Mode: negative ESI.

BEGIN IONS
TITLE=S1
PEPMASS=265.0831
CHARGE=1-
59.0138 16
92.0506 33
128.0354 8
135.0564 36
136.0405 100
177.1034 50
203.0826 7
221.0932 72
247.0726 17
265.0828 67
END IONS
Aminobenzoyl-glutamate, Nc1ccc(C(=O)NC(CCC(=O)O)C(=O)O)cc1; C12H14N2O5, [M-H]-. No standard was run. Estimated probability 0.90. Observed at 396 s. CE 77.
Fragment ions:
- 265.0828 = C12H13N2O5- precursor
- 247.0726 = C12H11N2O4- (H2O lost)
- 221.0932 = C11H13N2O3- (CO2 lost)
- 203.0826 = C11H11N2O2- (CH2O3 lost)
- 177.1034 = C10H13N2O- (C2O4 lost)
- 136.0405 = C7H6NO2-
- 135.0564 = C7H7N2O-
- 128.0354 = C5H6NO3-
- 92.0506 = C6H6N-
- 59.0138 = C2H3O2- acetate or sugar cross-ring ion
Candidates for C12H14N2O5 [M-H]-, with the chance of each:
- Aminobenzoyl-glutamate, Nc1ccc(C(=O)NC(CCC(=O)O)C(=O)O)cc1, p=0.90
- 2-[(3-aminobenzoyl)amino]pentanedioic acid, Nc1cccc(C(=O)NC(CCC(=O)O)C(=O)O)c1, p=0.05
- none of these, p=0.05

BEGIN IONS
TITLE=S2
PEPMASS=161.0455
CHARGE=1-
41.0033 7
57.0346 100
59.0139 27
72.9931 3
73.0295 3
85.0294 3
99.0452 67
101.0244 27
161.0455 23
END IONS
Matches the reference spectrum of Meglutol. Formula C6H10O5, ion [M-H]-, structure C(C)(O)(CC(=O)O)CC(=O)O. A positional isomer or stereoisomer could give the same spectrum. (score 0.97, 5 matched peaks). Observed at 404 s. CE 77.
Fragment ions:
- 161.0455 = C6H9O5- precursor
- 101.0244 = C4H5O3- (C2H4O2 lost)
- 99.0452 = C5H7O2- (CH2O3 lost)
- 59.0139 = C2H3O2- acetate or sugar cross-ring ion
- 57.0346 = C3H5O-
- 41.0033 = C2HO-

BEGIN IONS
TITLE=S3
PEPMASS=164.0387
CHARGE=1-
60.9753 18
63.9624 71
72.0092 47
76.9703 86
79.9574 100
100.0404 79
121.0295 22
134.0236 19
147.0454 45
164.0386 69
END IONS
Formula C5H11NO3S, ion [M-H]-. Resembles Methionine sulfoxide (CS(=O)CCC(N)C(=O)O) but not peak for peak; possibly an isomer. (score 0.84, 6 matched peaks). Observed at 405 s. CE 77.
Fragment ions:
- 164.0386 = C5H10NO3S- precursor
- 100.0404 = C4H6NO2- (CH4OS lost)
- 76.9703 = CHO2S- (C4H9NO lost)
- 72.0092 = C2H2NO2- (C3H8OS lost)
- 60.9753 = CHOS-

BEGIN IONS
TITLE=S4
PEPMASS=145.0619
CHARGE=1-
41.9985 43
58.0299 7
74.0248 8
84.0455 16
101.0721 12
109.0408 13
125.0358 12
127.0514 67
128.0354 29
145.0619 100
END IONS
Composition C5H9N2O3-; not identified further. Class: Carboxylic acids and derivatives. Estimated probability 1.00. Observed at 407 s. CE 77.
Fragment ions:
- 145.0619 = C5H9N2O3- precursor
- 128.0354 = C5H6NO3- (NH3 lost)
- 127.0514 = C5H7N2O2- (H2O lost)
- 109.0408 = C5H5N2O- (2 H2O lost)
- 101.0721 = C4H9N2O- (CO2 lost)
- 84.0455 = C4H6NO- (CH3NO2 lost)
- 74.0248 = C2H4NO2- (C3H5NO lost)
- 58.0299 = C2H4NO- (C3H5NO2 lost)
- 41.9985 = CNO-

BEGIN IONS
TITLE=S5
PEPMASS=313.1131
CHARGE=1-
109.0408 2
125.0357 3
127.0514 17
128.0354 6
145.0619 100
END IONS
Composition C10H18N4NaO6-; not identified further. Another ion of the same compound would help confirm this. Estimated probability 0.98. Observed at 408 s. CE 77.
Fragment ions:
- 145.0619 = C5H9N2O3-
- 128.0354 = C5H6NO3-
- 127.0514 = C5H7N2O2-

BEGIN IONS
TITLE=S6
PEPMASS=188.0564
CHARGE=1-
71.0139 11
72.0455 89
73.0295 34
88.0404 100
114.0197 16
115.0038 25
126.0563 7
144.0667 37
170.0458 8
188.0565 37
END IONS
Composition C7H10NO5-; not identified further. Estimated probability 1.00. Observed at 408 s. CE 77.
Fragment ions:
- 188.0565 = C7H10NO5- precursor
- 170.0458 = C7H8NO4- (H2O lost)
- 144.0667 = C6H10NO3- (CO2 lost)
- 126.0563 = C6H8NO2- (CH2O3 lost)
- 115.0038 = C4H3O4- (C3H7NO lost)
- 114.0197 = C4H4NO3- (C3H6O2 lost)
- 88.0404 = C3H6NO2-
- 73.0295 = C3H5O2-
- 72.0455 = C3H6NO-
- 71.0139 = C3H3O2-

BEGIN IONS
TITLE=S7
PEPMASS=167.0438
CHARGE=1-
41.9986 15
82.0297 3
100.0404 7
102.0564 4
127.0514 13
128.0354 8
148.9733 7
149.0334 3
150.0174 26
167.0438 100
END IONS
Ion C5H8N2NaO3-, likely [M+Na-2H]- of C5H10N2O3; structure open. Class: Carboxylic acids and derivatives. Another ion of the same compound would help confirm this. Estimated probability 0.92. Observed at 408 s. CE 77.
Fragment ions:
- 167.0438 = C5H8N2NaO3- precursor
- 150.0174 = C5H5NNaO3- (NH3 lost)
- 149.0334 = C5H6N2NaO2- (H2O lost)
- 128.0354 = C5H6NO3- (H2NNa lost)
- 127.0514 = C5H7N2O2- (HNaO lost)
- 102.0564 = C4H8NO2- (CNNaO lost)
- 100.0404 = C4H6NO2- (CH2NNaO lost)
- 82.0297 = C4H4NO- (CH4NNaO2 lost)
- 41.9986 = CNO-

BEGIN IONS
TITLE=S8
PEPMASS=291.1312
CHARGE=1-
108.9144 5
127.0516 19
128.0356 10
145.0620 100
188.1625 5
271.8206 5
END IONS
Composition C10H19N4O6-; not identified further. Estimated probability 1.00. Observed at 409 s. CE 77.
Fragment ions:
- 145.0620 = C5H9N2O3-
- 128.0356 = C5H6NO3-
- 127.0516 = C5H7N2O2-

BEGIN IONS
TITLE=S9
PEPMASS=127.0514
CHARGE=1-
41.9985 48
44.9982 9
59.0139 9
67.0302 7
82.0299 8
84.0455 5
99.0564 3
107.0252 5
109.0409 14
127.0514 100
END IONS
Composition C5H7N2O2-; not identified further. Estimated probability 0.99. Observed at 409 s. CE 77.
Fragment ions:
- 127.0514 = C5H7N2O2- precursor
- 109.0409 = C5H5N2O- (H2O lost)
- 99.0564 = C4H7N2O- (CO lost)
- 84.0455 = C4H6NO- (HNCO lost)
- 82.0299 = C4H4NO- (CH3NO lost)
- 67.0302 = C3H3N2- (C2H4O2 lost)
- 59.0139 = C2H3O2- (C3H4N2 lost)
- 44.9982 = CHO2- (C4H6N2 lost)
- 41.9985 = CNO- (C4H7NO lost)

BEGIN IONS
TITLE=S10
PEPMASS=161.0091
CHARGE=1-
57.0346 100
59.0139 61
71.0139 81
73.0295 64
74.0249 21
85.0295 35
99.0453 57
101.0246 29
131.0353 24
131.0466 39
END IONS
Ion formula probably C5H5O6-. Estimated probability 0.81. Observed at 409 s. CE 77.
Fragment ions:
- 73.0295 = C3H5O2- (C2O4 lost)
- 71.0139 = C3H3O2- (C2H2O4 lost)
- 59.0139 = C2H3O2-

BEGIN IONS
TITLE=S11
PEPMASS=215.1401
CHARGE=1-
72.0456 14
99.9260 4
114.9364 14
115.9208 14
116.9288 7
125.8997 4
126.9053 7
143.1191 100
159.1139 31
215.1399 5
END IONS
Ion C10H19N2O3-, likely [M-H]- of C10H20N2O3; structure open. Estimated probability 0.96. Observed at 410 s. CE 77.
Fragment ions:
- 215.1399 = C10H19N2O3- precursor
- 159.1139 = C7H15N2O2- (C3H4O lost)
- 143.1191 = C7H15N2O- (C3H4O2 lost)
- 72.0456 = C3H6NO-

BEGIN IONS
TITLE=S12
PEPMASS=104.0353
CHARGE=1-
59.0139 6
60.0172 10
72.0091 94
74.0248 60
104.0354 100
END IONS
Composition C3H6NO3-; not identified further. Estimated probability 1.00. Observed at 410 s. CE 77.
Fragment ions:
- 104.0354 = C3H6NO3- precursor
- 74.0248 = C2H4NO2- (CH2O lost)
- 72.0091 = C2H2NO2- (CH4O lost)
- 59.0139 = C2H3O2- (CH3NO lost)

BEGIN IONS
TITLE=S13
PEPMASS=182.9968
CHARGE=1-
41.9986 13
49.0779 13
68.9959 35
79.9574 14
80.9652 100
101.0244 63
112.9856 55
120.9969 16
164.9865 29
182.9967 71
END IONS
Composition C4H7O6S-; not identified further. Estimated probability 1.00. Observed at 414 s. CE 77.
Fragment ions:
- 182.9967 = C4H7O6S- precursor
- 164.9865 = C4H5O5S- (H2O lost)
- 120.9969 = C3H5O3S- (CH2O3 lost)
- 101.0244 = C4H5O3- (H2O3S lost)
- 80.9652 = HO3S-

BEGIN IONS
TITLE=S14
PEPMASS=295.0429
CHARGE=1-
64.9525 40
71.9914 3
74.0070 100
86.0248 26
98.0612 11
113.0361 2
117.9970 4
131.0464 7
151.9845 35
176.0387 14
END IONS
Ion C9H15N2O5S2-, likely [M-H]- of C9H16N2O5S2; structure open. Estimated probability 0.99. Observed at 416 s. CE 77.
Fragment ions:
- 176.0387 = C6H10NO3S-
- 151.9845 = C3H6NO2S2-
- 131.0464 = C4H7N2O3-
- 117.9970 = C3H4NO2S-
- 98.0612 = C5H8NO-
- 86.0248 = C3H4NO2-
- 74.0070 = C2H4NS-
- 64.9525 = HS2-
Candidates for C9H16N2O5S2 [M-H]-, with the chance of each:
- CCC(=O)NC(CSSCC(N)C(=O)O)C(=O)O (in silico), p=0.15
- CC(=O)COC(=O)C(N)CSSCC(N)C(=O)O, p=0.06
- none of these, p=0.79

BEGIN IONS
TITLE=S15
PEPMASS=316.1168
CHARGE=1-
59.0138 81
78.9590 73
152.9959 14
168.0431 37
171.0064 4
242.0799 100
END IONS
Composition C10H23NO8P-; not identified further. Estimated probability 1.00. Observed at 419 s. CE 77.
Fragment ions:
- 242.0799 = C7H17NO6P- (C3H6O2 lost)
- 171.0064 = C3H8O6P-
- 168.0431 = C4H11NO4P-
- 152.9959 = C3H6O5P-
- 78.9590 = O3P-
- 59.0138 = C2H3O2-

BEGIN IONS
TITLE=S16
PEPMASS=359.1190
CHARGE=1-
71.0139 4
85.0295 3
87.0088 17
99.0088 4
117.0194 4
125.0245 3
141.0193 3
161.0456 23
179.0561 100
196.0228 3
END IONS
Composition C12H23O12-; not identified further. Estimated probability 0.99. Observed at 425 s. CE 77.
Fragment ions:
- 179.0561 = C6H11O6-
- 161.0456 = C6H9O5-
- 117.0194 = C4H5O4-
- 87.0088 = C3H3O3-
- 71.0139 = C3H3O2-

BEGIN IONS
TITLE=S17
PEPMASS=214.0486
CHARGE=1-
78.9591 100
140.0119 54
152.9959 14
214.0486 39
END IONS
Composition C5H13NO6P-; not identified further. Estimated probability 1.00. Observed at 426 s. CE 77.
Fragment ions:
- 214.0486 = C5H13NO6P- precursor
- 152.9959 = C3H6O5P- (C2H7NO lost)
- 140.0119 = C2H7NO4P- (C3H6O2 lost)
- 78.9591 = O3P-

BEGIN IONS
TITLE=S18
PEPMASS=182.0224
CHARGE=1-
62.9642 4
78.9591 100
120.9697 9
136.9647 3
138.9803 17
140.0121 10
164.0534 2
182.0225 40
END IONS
Ion C4H9NO5P-, likely [M-H]- of C4H10NO5P; structure open. Estimated probability 0.99. Observed at 426 s. CE 77.
Fragment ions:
- 182.0225 = C4H9NO5P- precursor
- 140.0121 = C2H7NO4P- (C2H2O lost)
- 138.9803 = C2H4O5P- (C2H5N lost)
- 120.9697 = C2H2O4P- (C2H7NO lost)
- 78.9591 = O3P-
Candidates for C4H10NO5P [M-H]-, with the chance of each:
- 2-aminoethyl 2-oxoethyl hydrogen phosphate, NCCOP(=O)(O)OCC=O, p=0.43
- CC(=O)OP(=O)(O)OCCN (in silico), p=0.09
- none of these, p=0.48

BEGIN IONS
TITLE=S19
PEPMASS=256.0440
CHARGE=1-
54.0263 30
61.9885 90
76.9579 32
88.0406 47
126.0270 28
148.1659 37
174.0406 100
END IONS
Composition C8H11NNaO7-; not identified further. Another ion of the same compound would help confirm this. Estimated probability 0.96. Observed at 427 s. CE 77.
Fragment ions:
- 174.0406 = C6H8NO5- (C2H3NaO2 lost)
- 88.0406 = C3H6NO2-

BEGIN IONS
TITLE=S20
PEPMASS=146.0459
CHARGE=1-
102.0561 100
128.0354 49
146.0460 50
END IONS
glutamic acid, NC(CCC(=O)O)C(=O)O; C5H9NO4, [M-H]-. No standard was run. Estimated probability 0.96. Observed at 428 s. CE 77.
Fragment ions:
- 146.0460 = C5H8NO4- precursor
- 128.0354 = C5H6NO3- (H2O lost)
- 102.0561 = C4H8NO2- (CO2 lost)
Candidates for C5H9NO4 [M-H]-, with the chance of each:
- glutamic acid, NC(CCC(=O)O)C(=O)O, p=0.96
- none of these, p=0.04

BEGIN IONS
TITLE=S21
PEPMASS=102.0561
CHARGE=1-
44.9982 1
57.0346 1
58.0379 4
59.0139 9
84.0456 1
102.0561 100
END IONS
Composition C4H8NO2-; not identified further. May be an in-source fragment. Estimated probability 0.99. Observed at 429 s. CE 77.
Fragment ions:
- 102.0561 = C4H8NO2- precursor
- 84.0456 = C4H6NO- (H2O lost)
- 59.0139 = C2H3O2- (C2H5N lost)
- 57.0346 = C3H5O- (CH3NO lost)
- 44.9982 = CHO2- (C3H7N lost)

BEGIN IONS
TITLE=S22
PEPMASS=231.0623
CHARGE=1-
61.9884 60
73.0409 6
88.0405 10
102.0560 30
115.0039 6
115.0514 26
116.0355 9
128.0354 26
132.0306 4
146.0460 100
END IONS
Composition C8H11N2O6-; not identified further. Estimated probability 1.00. Observed at 429 s. CE 77.
Fragment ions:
- 146.0460 = C5H8NO4- (C3H3NO2 lost)
- 132.0306 = C4H6NO4- (C4H5NO2 lost)
- 128.0354 = C5H6NO3-
- 116.0355 = C4H6NO3-
- 115.0514 = C4H7N2O2-
- 115.0039 = C4H3O4-
- 102.0560 = C4H8NO2-
- 88.0405 = C3H6NO2-
- 73.0409 = C2H5N2O-

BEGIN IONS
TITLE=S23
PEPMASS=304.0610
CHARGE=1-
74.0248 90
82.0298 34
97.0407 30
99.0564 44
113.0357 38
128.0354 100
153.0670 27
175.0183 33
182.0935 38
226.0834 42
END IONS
Ion C10H14N3O6S-, likely [M-H]- of C10H15N3O6S; structure open. Estimated probability 0.98. Observed at 430 s. CE 77.
Fragment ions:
- 226.0834 = C9H12N3O4- (CH2O2S lost)
- 182.0935 = C8H12N3O2-
- 175.0183 = C5H7N2O3S-
- 153.0670 = C7H9N2O2-
- 128.0354 = C5H6NO3-
- 113.0357 = C4H5N2O2-
- 99.0564 = C4H7N2O-
- 97.0407 = C4H5N2O-
- 82.0298 = C4H4NO-
- 74.0248 = C2H4NO2-

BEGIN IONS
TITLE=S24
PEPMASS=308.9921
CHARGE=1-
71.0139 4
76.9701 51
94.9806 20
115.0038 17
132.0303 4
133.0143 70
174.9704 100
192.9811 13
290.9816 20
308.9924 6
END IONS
Formula only (level 4): C9H10O10S, [M-H]-. Observed at 434 s. CE 77.
Fragment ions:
- 308.9924 = C9H9O10S- precursor
- 290.9816 = C9H7O9S- (H2O lost)
- 192.9811 = C5H5O6S-
- 174.9704 = C5H3O5S-
- 133.0143 = C4H5O5-
- 115.0038 = C4H3O4-
- 94.9806 = CH3O3S-
- 76.9701 = CHO2S-
- 71.0139 = C3H3O2-

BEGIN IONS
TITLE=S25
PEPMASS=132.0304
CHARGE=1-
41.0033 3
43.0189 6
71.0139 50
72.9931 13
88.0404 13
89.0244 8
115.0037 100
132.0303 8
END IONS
Composition C4H6NO4-; not identified further. Estimated probability 1.00. Observed at 435 s. CE 77.
Fragment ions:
- 132.0303 = C4H6NO4- precursor
- 115.0037 = C4H3O4- (NH3 lost)
- 89.0244 = C3H5O3- (HNCO lost)
- 88.0404 = C3H6NO2- (CO2 lost)
- 72.9931 = C2HO3- (C2H5NO lost)
- 71.0139 = C3H3O2- (CH3NO2 lost)
- 43.0189 = C2H3O- (C2H3NO3 lost)

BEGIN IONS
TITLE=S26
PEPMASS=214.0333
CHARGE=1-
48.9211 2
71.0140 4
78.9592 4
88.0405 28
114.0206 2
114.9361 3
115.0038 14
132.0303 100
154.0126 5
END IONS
Composition C6H9NNaO6-; not identified further. Another ion of the same compound would help confirm this. Estimated probability 0.95. Observed at 437 s. CE 77.
Fragment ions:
- 154.0126 = C4H5NNaO4- (C2H4O2 lost)
- 132.0303 = C4H6NO4- (C2H3NaO2 lost)
- 115.0038 = C4H3O4- (C2H6NNaO2 lost)
- 88.0405 = C3H6NO2-
- 71.0140 = C3H3O2-

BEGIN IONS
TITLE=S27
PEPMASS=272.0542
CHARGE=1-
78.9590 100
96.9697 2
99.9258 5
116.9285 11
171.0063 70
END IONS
Ion C7H15NO8P-, likely [M-H]- of C7H16NO8P; structure open. Estimated probability 0.99. Observed at 443 s. CE 77.
Fragment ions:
- 171.0063 = C3H8O6P-
- 78.9590 = O3P-

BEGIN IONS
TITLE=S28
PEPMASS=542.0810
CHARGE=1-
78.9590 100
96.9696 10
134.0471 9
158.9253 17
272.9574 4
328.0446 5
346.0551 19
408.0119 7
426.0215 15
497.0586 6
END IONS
Ion C14H22N7O12P2-, likely [M-H]- of C14H23N7O12P2; structure open. Estimated probability 0.91. Observed at 445 s. CE 77.
Fragment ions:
- 497.0586 = C13H19N6O11P2- (CH3NO lost)
- 408.0119 = C10H12N5O9P2-
- 272.9574 = C5H7O9P2-
- 134.0471 = C5H4N5-
- 96.9696 = H2O4P-
- 78.9590 = O3P-

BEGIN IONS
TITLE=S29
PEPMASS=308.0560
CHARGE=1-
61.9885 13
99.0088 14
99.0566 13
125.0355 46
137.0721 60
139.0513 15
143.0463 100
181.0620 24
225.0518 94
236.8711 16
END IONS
The ion is best explained as C9H14N3O7S-. Observed at 448 s. CE 77.
Fragment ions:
- 225.0518 = C9H9N2O5- (H5NO2S lost)
- 181.0620 = C8H9N2O3-
- 143.0463 = C5H7N2O3-
- 139.0513 = C6H7N2O2-
- 137.0721 = C7H9N2O-
- 125.0355 = C5H5N2O2-
- 99.0566 = C4H7N2O-
- 99.0088 = C4H3O3-

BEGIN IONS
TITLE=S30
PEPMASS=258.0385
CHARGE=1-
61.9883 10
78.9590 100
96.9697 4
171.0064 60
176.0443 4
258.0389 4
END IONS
Composition C6H13NO8P-; not identified further. Class: Glycerophospholipids. Estimated probability 1.00. Observed at 448 s. CE 77.
Fragment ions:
- 258.0389 = C6H13NO8P- precursor
- 171.0064 = C3H8O6P- (C3H5NO2 lost)
- 78.9590 = O3P-

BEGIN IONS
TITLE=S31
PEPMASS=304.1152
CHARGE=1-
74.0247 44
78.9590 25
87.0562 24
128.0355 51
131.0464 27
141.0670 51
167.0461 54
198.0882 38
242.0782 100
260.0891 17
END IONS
Ion C11H18N3O7-, likely [M-H]- of C11H19N3O7; structure open. Estimated probability 0.99. Observed at 451 s. CE 77.
Fragment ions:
- 260.0891 = C9H14N3O6- (C2H4O lost)
- 242.0782 = C9H12N3O5- (C2H6O2 lost)
- 198.0882 = C8H12N3O3-
- 167.0461 = C7H7N2O3-
- 141.0670 = C6H9N2O2-
- 131.0464 = C4H7N2O3-
- 128.0355 = C5H6NO3-
- 87.0562 = C3H7N2O-
- 74.0247 = C2H4NO2-
Candidates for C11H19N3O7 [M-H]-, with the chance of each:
- Glu-Thr-Gly, CC(O)C(NC(=O)C(N)CCC(=O)O)C(=O)NCC(=O)O, p=0.20
- gamma-Glu-Thr-Gly, CC(O)C(NC(=O)CCC(N)C(=O)O)C(=O)NCC(=O)O, p=0.09
- none of these, p=0.71

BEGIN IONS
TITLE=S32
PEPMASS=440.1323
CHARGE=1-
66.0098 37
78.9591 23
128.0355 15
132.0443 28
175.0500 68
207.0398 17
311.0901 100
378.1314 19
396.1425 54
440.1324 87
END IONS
C19H19N7O6, [M-H]-: folic acid or an isomer (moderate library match). Nc1nc(=O)c2nc(CNc3ccc(C(=O)NC(CCC(=O)O)C(=O)O)cc3)cnc2[nH]1. Observed at 454 s. CE 77.
Fragment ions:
- 440.1324 = C19H18N7O6- precursor
- 396.1425 = C18H18N7O4- (CO2 lost)
- 378.1314 = C18H16N7O3- (CH2O3 lost)
- 311.0901 = C14H11N6O3-
- 207.0398 = C7H5N5O3-•
- 175.0500 = C7H5N5O-•
- 132.0443 = C6H4N4-•
- 128.0355 = C5H6NO3-

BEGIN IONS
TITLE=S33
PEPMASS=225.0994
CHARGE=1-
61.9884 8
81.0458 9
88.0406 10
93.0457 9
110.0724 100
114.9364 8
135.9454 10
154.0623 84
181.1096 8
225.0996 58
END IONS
Ion C9H13N4O3-, likely [M-H]- of C9H14N4O3; structure open. Class: Carboxylic acids and derivatives. Estimated probability 0.92. Observed at 455 s. CE 77.
Fragment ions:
- 225.0996 = C9H13N4O3- precursor
- 181.1096 = C8H13N4O- (CO2 lost)
- 154.0623 = C6H8N3O2- (C3H5NO lost)
- 110.0724 = C5H8N3-
- 93.0457 = C5H5N2-
- 88.0406 = C3H6NO2-
- 81.0458 = C4H5N2-
Candidates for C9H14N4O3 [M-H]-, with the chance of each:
- Alanylhistidine, CC(N)C(=O)NC(Cc1cnc[nH]1)C(=O)O, p=0.42
- Carnosine, NCCC(=O)NC(Cc1cnc[nH]1)C(=O)O, p=0.34
- none of these, p=0.24

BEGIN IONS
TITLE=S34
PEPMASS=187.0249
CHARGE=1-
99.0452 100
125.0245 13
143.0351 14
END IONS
Composition C7H7O6-; not identified further. Estimated probability 1.00. Observed at 459 s. CE 77.
Fragment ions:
- 143.0351 = C6H7O4- (CO2 lost)
- 125.0245 = C6H5O3- (CH2O3 lost)
- 99.0452 = C5H7O2- (C2O4 lost)

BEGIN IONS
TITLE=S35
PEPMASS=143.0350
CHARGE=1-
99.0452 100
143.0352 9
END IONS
Ion C6H7O4-, likely [M-H]- of C6H8O4; structure open. Estimated probability 0.90. Observed at 460 s. CE 77.
Fragment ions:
- 143.0352 = C6H7O4- precursor
- 99.0452 = C5H7O2- (CO2 lost)
Candidates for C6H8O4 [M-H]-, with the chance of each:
- Dihydromuconic acid, O=C(O)CC=CCC(=O)O, p=0.12
- 1,1-Cyclobutanedicarboxylic acid, O=C(O)C1(C(=O)O)CCC1, p=0.10
- 3-Methylglutaconic acid, CC(=CC(=O)O)CC(=O)O, p=0.08
- Lactide, CC1OC(=O)C(C)OC1=O, p=0.08
- 2-methylideneglutaric acid, C=C(CCC(=O)O)C(=O)O, p=0.05
- none of these, p=0.57

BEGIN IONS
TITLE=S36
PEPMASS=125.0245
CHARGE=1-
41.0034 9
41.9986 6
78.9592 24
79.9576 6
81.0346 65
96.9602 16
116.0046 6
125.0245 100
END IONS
Ion C6H5O3-, likely [M-H]- of C6H6O3; structure open. Estimated probability 0.99. Observed at 462 s. CE 77.
Fragment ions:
- 125.0245 = C6H5O3- precursor
- 81.0346 = C5H5O- (CO2 lost)
- 41.0034 = C2HO- (C4H4O2 lost)
Candidates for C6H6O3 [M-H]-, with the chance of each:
- 5-Methyl-2-furancarboxylic acid, Cc1ccc(C(=O)O)o1, p=0.19
- 4-Hydroxy-6-methyl-2-pyrone, Cc1cc(O)cc(=O)o1, p=0.05
- Cc1cc(=O)cc(O)o1, p=0.05
- none of these, p=0.71

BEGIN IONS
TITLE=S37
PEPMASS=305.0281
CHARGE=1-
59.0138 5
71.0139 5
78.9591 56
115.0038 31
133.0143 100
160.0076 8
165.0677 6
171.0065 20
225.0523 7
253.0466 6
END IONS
Ion formula probably C7H14O11P-. Estimated probability 0.50. Observed at 462 s. CE 77.
Fragment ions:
- 171.0065 = C3H8O6P-
- 133.0143 = C4H5O5-
- 115.0038 = C4H3O4-
- 78.9591 = O3P-
- 71.0139 = C3H3O2-
- 59.0138 = C2H3O2-

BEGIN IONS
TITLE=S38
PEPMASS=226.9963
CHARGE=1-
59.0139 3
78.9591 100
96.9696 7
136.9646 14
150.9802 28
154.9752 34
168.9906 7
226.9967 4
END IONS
Ion C5H8O8P-, likely [M-H]- of C5H9O8P; structure open. Estimated probability 0.99. Observed at 464 s. CE 77.
Fragment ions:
- 226.9967 = C5H8O8P- precursor
- 168.9906 = C3H6O6P- (C2H2O2 lost)
- 154.9752 = C2H4O6P- (C3H4O2 lost)
- 150.9802 = C3H4O5P- (C2H4O3 lost)
- 136.9646 = C2H2O5P- (C3H6O3 lost)
- 96.9696 = H2O4P-
- 78.9591 = O3P-

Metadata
Sample origin: Mus musculus
Acquired on: Thermo orbitrap exploris 240
This injection: treatment: unlabeled BCAA; material: differentiated brown adipocytes; genotype: control (empty vector); chromatography: HILIC; ACQUITY UPLC BEH Amide (100 × 2.1mm, 1.7um)
Dataset: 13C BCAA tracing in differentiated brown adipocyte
